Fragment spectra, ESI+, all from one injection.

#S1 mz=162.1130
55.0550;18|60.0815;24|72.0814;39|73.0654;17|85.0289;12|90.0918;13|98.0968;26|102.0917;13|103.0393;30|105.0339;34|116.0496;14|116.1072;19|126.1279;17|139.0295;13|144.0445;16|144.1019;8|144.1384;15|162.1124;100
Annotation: The ion is C7H16NO3+. (p = 0.96). RT 0.5 min.
Peak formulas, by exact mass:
55.0550 C4H7+
60.0815 C3H10N+
72.0814 C4H10N+ loss of C3H6O3
73.0654 C4H9O+ loss of C3H7NO2
85.0289 C4H5O2+ loss of C3H11NO
90.0918 C4H12NO+ loss of C3H4O2
98.0968 C6H12N+ loss of CH2O2 + H2O
102.0917 C5H12NO+ loss of C2H4O2
103.0393 C4H7O3+ loss of C3H9N
116.1072 C6H14NO+ loss of CH2O2
144.1019 C7H14NO2+ loss of H2O
162.1124 C7H16NO3+ (precursor)

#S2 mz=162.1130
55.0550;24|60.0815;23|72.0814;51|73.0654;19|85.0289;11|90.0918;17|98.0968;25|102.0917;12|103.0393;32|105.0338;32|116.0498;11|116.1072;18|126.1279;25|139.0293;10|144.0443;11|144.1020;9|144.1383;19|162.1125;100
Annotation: The ion is C7H16NO3+. (p = 0.99). RT 0.5 min.
Peak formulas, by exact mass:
55.0550 C4H7+
60.0815 C3H10N+
72.0814 C4H10N+ loss of C3H6O3
73.0654 C4H9O+ loss of C3H7NO2
85.0289 C4H5O2+ loss of C3H11NO
90.0918 C4H12NO+ loss of C3H4O2
98.0968 C6H12N+ loss of CH2O2 + H2O
102.0917 C5H12NO+ loss of C2H4O2
103.0393 C4H7O3+ loss of C3H9N
116.1072 C6H14NO+ loss of CH2O2
144.1020 C7H14NO2+ loss of H2O
162.1125 C7H16NO3+ (precursor)

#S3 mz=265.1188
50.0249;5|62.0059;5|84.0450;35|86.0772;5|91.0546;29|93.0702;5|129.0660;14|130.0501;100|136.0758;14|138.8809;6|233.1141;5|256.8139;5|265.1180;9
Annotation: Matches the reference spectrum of Phenylacetylglutamine. Formula C13H16N2O4, ion [M+H]+, structure NC(=O)CCC(NC(=O)Cc1ccccc1)C(=O)O. Class: Organic acids and derivatives > Carboxylic acids and derivatives. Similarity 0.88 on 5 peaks. RT 12.3 min.
Peak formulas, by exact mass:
84.0450 C4H6NO+
91.0546 C7H7+ benzyl/tropylium
129.0660 C5H9N2O2+
130.0501 C5H8NO3+ (piece *C(CCC(N)=O)C(=O)O)
136.0758 C8H10NO+ (piece *NC(=O)Cc1ccccc1)
265.1180 C13H17N2O4+ (precursor)

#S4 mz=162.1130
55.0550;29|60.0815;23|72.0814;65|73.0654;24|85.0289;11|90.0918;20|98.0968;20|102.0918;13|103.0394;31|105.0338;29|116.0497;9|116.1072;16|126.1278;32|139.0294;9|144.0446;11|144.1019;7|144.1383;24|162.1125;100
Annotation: The ion is C7H16NO3+. (p = 0.93). RT 0.5 min.
Peak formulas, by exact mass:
55.0550 C4H7+
60.0815 C3H10N+
72.0814 C4H10N+ loss of C3H6O3
73.0654 C4H9O+ loss of C3H7NO2
85.0289 C4H5O2+ loss of C3H11NO
90.0918 C4H12NO+ loss of C3H4O2
98.0968 C6H12N+ loss of CH2O2 + H2O
102.0918 C5H12NO+ loss of C2H4O2
103.0394 C4H7O3+ loss of C3H9N
116.1072 C6H14NO+ loss of CH2O2
144.1019 C7H14NO2+ loss of H2O
162.1125 C7H16NO3+ (precursor)

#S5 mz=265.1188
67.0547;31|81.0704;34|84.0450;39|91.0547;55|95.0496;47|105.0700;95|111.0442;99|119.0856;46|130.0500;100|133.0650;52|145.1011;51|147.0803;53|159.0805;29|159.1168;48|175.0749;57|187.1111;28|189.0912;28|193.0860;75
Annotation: The ion is C13H17N2O4+. Likely class: Carboxylic acids and derivatives. (p = 0.93). RT 2.8 min.
Peak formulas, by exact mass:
67.0547 C5H7+
81.0704 C6H9+
84.0450 C4H6NO+
91.0547 C7H7+
95.0496 C6H7O+
105.0700 C8H9+
111.0442 C6H7O2+
119.0856 C9H11+
130.0500 C5H8NO3+
133.0650 C9H9O+
145.1011 C11H13+
147.0803 C10H11O+
159.0805 C11H11O+
159.1168 C12H15+
175.0749 C11H11O2+ loss of C2H6N2O2
189.0912 C12H13O2+ loss of CH4N2O2
193.0860 C11H13O3+ loss of C2H4N2O

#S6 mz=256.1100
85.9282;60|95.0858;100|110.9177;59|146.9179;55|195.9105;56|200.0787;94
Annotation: Unassigned. RT 8.5 min.

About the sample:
Acquired on: Q Exactive Plus
Run type: blank
Method: positive mode, Q Exactive Plus
Dataset: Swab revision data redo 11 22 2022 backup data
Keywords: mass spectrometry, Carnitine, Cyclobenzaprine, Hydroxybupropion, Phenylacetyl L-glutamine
